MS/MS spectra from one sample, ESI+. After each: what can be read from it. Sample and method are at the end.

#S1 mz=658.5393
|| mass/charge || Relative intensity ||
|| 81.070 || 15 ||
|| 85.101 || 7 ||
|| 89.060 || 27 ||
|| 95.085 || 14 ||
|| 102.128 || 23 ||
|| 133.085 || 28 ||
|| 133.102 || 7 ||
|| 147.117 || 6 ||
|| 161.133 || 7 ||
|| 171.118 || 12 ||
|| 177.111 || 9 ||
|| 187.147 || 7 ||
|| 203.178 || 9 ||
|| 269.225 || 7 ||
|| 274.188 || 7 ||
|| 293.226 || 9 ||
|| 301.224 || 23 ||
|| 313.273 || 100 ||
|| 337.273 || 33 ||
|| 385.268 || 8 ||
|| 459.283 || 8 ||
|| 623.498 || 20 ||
Composition C41H72NO5+; not identified further. Estimated probability 0.98. Eluted at 20.7 min. Energy setting: 25.
Assigned peaks: 313.273: C19H37O3+ | 293.226: C22H29+ | 171.118: C13H15+ | 161.133: C12H17+ | 147.117: C11H15+ | 133.102: C10H13+ | 95.085: C7H11+ | 85.101: C6H13+ | 81.070: C6H9+

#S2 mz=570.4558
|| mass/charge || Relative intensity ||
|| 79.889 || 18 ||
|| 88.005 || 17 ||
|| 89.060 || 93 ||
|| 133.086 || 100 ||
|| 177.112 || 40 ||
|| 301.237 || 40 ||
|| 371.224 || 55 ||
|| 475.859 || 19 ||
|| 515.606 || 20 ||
C29H64NO9+; most likely C29H60O9 as [M+NH4]+. No structure assigned. Estimated probability 0.91. Eluted at 23.8 min. Energy setting: 25.
Possible structures for C29H60O9 [M+NH4]+ (probability): CCCCCCCCCCCC(C)OCCOCCOCCOCCOCCOCCOCCOCCO (0.26) | CCCCCCCCCCCCCOCCOCCOCCOCCOCCOCCOCCOCCO (0.14) | CCCCCCCCCCC(CC)OCCOCCOCCOCCOCCOCCOCCOCCO (in silico) (0.04) | CCCCCCC(CCCCCC)OCCOCCOCCOCCOCCOCCOCCOCCO (in silico) (0.03) | other (0.53)
Assigned peaks: 301.237: C17H33O4+ | 177.112: C8H17O4+ | 133.086: C6H13O3+ | 89.060: C4H9O2+

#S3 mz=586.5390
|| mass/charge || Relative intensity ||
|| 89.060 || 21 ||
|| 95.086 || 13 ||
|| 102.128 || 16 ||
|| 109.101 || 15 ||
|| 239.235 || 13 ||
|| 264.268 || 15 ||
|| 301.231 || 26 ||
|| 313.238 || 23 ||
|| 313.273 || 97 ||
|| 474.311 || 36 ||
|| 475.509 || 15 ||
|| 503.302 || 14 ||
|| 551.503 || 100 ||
Composition C35H72NO5+; not identified further. Estimated probability 0.99. Eluted at 19.7 min. Energy setting: 25.
Assigned peaks: 551.503: C35H67O4+ (loss of H2O + NH3) | 313.273: C19H37O3+ | 313.238: C18H33O4+ | 264.268: C18H34N+ | 109.101: C8H13+ | 95.086: C7H11+

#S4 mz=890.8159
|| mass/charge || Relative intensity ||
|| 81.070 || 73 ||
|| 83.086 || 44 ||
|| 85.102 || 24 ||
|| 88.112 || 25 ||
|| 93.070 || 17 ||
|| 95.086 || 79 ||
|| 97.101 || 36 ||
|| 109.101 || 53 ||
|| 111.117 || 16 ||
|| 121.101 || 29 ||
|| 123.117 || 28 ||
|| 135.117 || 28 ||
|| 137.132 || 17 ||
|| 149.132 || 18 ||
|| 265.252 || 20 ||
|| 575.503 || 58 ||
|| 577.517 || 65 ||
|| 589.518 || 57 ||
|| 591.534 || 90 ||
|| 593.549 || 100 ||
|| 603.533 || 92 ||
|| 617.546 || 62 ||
Composition C56H108NO6+; not identified further. Estimated probability 1.00. Eluted at 19.3 min. Energy setting: 25.
Assigned peaks: 593.549: C38H73O4+ | 591.534: C38H71O4+ | 589.518: C38H69O4+ | 575.503: C37H67O4+ | 149.132: C11H17+ | 137.132: C10H17+ | 135.117: C10H15+ | 123.117: C9H15+ | 121.101: C9H13+ | 111.117: C8H15+ | 109.101: C8H13+ | 97.101: C7H13+ | 95.086: C7H11+ | 93.070: C7H9+ | 85.102: C6H13+ | 83.086: C6H11+ | 81.070: C6H9+

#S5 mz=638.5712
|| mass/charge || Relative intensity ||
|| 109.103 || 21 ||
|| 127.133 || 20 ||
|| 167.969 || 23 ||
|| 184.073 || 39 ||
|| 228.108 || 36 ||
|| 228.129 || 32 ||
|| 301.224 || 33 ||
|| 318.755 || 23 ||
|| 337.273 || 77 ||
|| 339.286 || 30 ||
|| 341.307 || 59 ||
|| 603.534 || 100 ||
Lipid: DG 18:0_18:2 (C39H72O5, [M+NH4]+). Eluted at 22.1 min. Energy setting: 25.
Assigned peaks: 603.534: C39H71O4+ (loss of H2O + NH3) | 341.307: C21H41O3+ | 337.273: C21H37O3+

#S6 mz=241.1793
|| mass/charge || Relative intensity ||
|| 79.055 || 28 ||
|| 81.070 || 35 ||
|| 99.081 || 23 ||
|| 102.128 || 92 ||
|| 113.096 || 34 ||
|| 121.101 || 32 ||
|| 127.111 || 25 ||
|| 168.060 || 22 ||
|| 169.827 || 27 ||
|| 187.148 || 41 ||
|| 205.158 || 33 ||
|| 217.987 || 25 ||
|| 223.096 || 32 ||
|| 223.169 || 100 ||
Composition C14H25O3+; not identified further. Estimated probability 0.99. Eluted at 23.3 min. Energy setting: 25.
Assigned peaks: 223.169: C14H23O2+ (loss of H2O) | 187.148: C14H19+ (loss of 3 H2O) | 127.111: C8H15O+ (loss of C6H10O2) | 121.101: C9H13+ (loss of C5H12O3) | 113.096: C7H13O+ (loss of C7H12O2) | 99.081: C6H11O+ (loss of C8H14O2) | 81.070: C6H9+ (loss of C8H16O3) | 79.055: C6H7+ (loss of C8H18O3)

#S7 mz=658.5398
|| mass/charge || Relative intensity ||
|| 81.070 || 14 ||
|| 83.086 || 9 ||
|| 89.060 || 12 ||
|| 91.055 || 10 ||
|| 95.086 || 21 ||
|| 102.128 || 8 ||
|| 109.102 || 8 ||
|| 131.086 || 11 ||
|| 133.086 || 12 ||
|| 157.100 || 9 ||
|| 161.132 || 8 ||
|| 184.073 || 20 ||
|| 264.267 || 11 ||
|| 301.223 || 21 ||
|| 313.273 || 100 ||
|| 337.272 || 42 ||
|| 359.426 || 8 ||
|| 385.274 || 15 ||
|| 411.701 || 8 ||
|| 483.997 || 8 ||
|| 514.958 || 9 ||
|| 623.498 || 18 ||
C41H72NO5+; most likely C41H68O5 as [M+NH4]+. No structure assigned. Estimated probability 0.93. Eluted at 21.2 min. Energy setting: 25.
Assigned peaks: 385.274: C25H37O3+ | 313.273: C19H37O3+ | 184.073: C9H12O4+• | 161.132: C12H17+ | 131.086: C10H11+ | 109.102: C8H13+ | 95.086: C7H11+ | 91.055: C7H7+ | 83.086: C6H11+ | 81.070: C6H9+

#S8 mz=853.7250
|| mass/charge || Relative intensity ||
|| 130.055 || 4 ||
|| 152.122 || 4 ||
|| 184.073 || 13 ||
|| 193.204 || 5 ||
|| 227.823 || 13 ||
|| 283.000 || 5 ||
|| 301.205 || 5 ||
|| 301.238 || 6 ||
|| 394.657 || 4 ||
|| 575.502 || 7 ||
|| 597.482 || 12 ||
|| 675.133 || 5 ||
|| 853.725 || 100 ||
Not annotated. Eluted at 23.1 min. Energy setting: 25.

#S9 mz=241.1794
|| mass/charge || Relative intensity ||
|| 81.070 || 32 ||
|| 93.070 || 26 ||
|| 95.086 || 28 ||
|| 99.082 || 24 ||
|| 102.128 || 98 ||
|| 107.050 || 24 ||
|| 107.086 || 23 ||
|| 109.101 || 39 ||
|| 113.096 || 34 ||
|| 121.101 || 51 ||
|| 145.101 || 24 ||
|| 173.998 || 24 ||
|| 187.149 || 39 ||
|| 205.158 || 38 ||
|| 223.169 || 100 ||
Composition C14H25O3+; not identified further. Estimated probability 0.99. Eluted at 23.8 min. Energy setting: 25.
Assigned peaks: 223.169: C14H23O2+ (loss of H2O) | 187.149: C14H19+ (loss of 3 H2O) | 145.101: C11H13+ (loss of C3H12O3) | 121.101: C9H13+ (loss of C5H12O3) | 113.096: C7H13O+ (loss of C7H12O2) | 109.101: C8H13+ (loss of C6H12O3) | 107.086: C8H11+ (loss of C6H14O3) | 99.082: C6H11O+ (loss of C8H14O2) | 95.086: C7H11+ (loss of C7H14O3) | 93.070: C7H9+ (loss of C7H16O3) | 81.070: C6H9+ (loss of C8H16O3)

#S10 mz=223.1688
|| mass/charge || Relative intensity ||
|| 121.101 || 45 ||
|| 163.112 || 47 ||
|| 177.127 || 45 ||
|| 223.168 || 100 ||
Composition C14H23O2+; not identified further. Estimated probability 0.97. Eluted at 22.1 min. Energy setting: 25.
Assigned peaks: 223.168: C14H23O2+ (precursor) | 177.127: C12H17O+ (loss of C2H6O) | 163.112: C11H15O+ (loss of C3H8O) | 121.101: C9H13+ (loss of C5H10O2)

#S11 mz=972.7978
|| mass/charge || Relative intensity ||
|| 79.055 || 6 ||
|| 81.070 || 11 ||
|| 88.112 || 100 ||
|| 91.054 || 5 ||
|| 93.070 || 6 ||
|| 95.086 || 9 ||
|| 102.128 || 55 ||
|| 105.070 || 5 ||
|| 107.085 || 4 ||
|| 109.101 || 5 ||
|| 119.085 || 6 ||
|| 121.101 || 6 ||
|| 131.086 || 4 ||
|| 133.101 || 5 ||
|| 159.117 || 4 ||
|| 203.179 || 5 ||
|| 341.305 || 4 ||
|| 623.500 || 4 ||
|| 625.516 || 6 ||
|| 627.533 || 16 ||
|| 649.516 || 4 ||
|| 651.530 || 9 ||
Composition C61H107NNaO6+; not identified further. Another ion of the same compound would help confirm this. Estimated probability 0.96. Eluted at 19.9 min. Energy setting: 25.
Assigned peaks: 649.516: C41H70NaO4+ | 627.533: C39H72NaO4+ | 625.516: C39H70NaO4+ | 623.500: C39H68NaO4+ | 159.117: C12H15+ | 133.101: C10H13+ | 121.101: C9H13+ | 119.085: C9H11+ | 109.101: C8H13+ | 107.085: C8H11+ | 105.070: C8H9+ | 102.128: C6H16N+ | 95.086: C7H11+ | 93.070: C7H9+ | 91.054: C7H7+ | 88.112: C5H14N+ | 81.070: C6H9+ | 79.055: C6H7+

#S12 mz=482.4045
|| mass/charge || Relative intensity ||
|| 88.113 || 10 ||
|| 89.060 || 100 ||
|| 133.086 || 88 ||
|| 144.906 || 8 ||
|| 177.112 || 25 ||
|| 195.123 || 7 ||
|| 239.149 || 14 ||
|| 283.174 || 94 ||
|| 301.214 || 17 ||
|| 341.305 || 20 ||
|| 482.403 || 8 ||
C25H56NO7+; most likely C25H52O7 as [M+NH4]+. No structure assigned. Estimated probability 0.92. Eluted at 19.9 min. Energy setting: 25.
Possible structures for C25H52O7 [M+NH4]+ (probability): CCCCCCCCCCCCCOCCOCCOCCOCCOCCOCCO (0.28) | CCCCCCCCCCCC(C)OCCOCCOCCOCCOCCOCCO (in silico) (0.06) | other (0.66)
Assigned peaks: 482.403: C25H56NO7+ (precursor) | 283.174: C12H27O7+ (loss of C13H29N) | 239.149: C10H23O6+ | 195.123: C8H19O5+

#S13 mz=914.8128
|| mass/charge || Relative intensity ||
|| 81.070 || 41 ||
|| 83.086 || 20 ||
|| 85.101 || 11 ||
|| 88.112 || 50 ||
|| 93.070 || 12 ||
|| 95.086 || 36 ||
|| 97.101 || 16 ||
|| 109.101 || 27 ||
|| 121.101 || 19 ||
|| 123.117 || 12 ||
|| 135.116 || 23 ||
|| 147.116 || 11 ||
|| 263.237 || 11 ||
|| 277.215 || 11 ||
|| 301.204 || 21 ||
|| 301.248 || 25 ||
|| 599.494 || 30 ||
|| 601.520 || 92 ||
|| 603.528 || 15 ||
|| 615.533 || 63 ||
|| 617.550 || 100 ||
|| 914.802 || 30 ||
Composition C58H108NO6+; not identified further. Likely class: Glycerolipids. Estimated probability 1.00. Eluted at 19.2 min. Energy setting: 25.
Assigned peaks: 617.550: C40H73O4+ | 601.520: C39H69O4+ | 599.494: C38H65NO4+• | 301.204: C19H27NO2+• | 263.237: C18H31O+ | 135.116: C10H15+ | 123.117: C9H15+ | 121.101: C9H13+ | 109.101: C8H13+ | 97.101: C7H13+ | 95.086: C7H11+ | 93.070: C7H9+ | 85.101: C6H13+ | 83.086: C6H11+ | 81.070: C6H9+

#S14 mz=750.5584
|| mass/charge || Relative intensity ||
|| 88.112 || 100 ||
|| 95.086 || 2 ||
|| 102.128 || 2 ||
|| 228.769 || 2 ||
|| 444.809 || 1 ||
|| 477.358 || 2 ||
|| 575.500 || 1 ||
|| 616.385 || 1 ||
No confident match or formula. Eluted at 19.5 min. Energy setting: 25.

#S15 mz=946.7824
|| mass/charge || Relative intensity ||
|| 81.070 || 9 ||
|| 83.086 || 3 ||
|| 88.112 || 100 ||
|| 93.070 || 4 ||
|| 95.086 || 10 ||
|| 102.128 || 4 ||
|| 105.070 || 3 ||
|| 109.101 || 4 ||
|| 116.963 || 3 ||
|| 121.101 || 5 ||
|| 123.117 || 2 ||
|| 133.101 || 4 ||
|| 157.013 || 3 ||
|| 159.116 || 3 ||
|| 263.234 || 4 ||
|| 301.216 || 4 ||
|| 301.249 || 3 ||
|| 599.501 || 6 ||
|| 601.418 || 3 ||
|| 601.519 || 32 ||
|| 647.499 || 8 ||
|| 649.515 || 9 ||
Composition C59H105NNaO6+; not identified further. Another ion of the same compound would help confirm this. Estimated probability 0.94. Eluted at 18.6 min. Energy setting: 25.
Assigned peaks: 649.515: C41H70NaO4+ | 599.501: C37H68NaO4+ | 263.234: C16H32NaO+ | 121.101: C9H13+ | 109.101: C8H13+ | 95.086: C7H11+ | 88.112: C5H14N+ | 81.070: C6H9+

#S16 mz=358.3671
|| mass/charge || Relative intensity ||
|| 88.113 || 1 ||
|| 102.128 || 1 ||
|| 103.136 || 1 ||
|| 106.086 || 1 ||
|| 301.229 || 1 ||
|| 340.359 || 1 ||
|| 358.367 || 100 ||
Tentative composition C22H48NO2+. Estimated probability 0.80. Eluted at 18.7 min. Energy setting: 25.
Assigned peaks: 358.367: C22H48NO2+ (precursor) | 340.359: C22H46NO+ (loss of H2O)

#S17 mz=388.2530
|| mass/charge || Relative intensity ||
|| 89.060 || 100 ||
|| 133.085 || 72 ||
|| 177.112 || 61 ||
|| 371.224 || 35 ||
Octaethylene glycol, OCCOCCOCCOCCOCCOCCOCCOCCO or a close isomer (C16H34O9, [M+NH4]+). Likely class: Organooxygen compounds. Estimated probability 0.93. Eluted at 22.5 min. Energy setting: 25.
Possible structures for C16H34O9 [M+NH4]+ (probability): Octaethylene glycol, OCCOCCOCCOCCOCCOCCOCCOCCO (0.45) | other (0.55)
Assigned peaks: 177.112: C8H17O4+ | 89.060: C4H9O2+

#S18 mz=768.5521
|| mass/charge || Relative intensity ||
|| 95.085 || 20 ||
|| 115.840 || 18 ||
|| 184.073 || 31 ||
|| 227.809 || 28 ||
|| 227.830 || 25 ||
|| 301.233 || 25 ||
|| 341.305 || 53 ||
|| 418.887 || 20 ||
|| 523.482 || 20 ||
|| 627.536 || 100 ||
Composition C43H79NO8P+; not identified further. Likely class: Glycerophospholipids. Estimated probability 1.00. Eluted at 22.5 min. Energy setting: 25.
Assigned peaks: 627.536: C41H71O4+ (loss of C2H8NO4P) | 341.305: C21H41O3+ | 184.073: C5H15NO4P+ | 95.085: C7H11+

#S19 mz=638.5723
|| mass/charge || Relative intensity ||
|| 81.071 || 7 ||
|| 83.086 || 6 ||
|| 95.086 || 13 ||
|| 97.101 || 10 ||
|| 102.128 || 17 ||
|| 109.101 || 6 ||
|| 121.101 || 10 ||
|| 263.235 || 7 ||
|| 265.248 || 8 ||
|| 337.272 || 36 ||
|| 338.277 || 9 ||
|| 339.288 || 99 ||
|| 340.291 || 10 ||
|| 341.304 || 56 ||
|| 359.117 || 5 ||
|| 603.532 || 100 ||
Formula only (level 4): ion C39H76NO5+; adduct uncertain. Eluted at 20.3 min. Energy setting: 25.
Assigned peaks: 341.304: C21H41O3+ | 121.101: C9H13+ | 109.101: C8H13+ | 102.128: C6H16N+ | 97.101: C7H13+ | 95.086: C7H11+ | 83.086: C6H11+ | 81.071: C6H9+

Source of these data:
Organism or sample type: Mus musculus
Acquired on: Thermo Q Exactive Plus Orbitrap
Method: positive mode, reversed phase C18
Treatment: 24 h fasting then N-acetylcysteine
Material: liver
Time: 3 h NAC
Genotype: wild type
This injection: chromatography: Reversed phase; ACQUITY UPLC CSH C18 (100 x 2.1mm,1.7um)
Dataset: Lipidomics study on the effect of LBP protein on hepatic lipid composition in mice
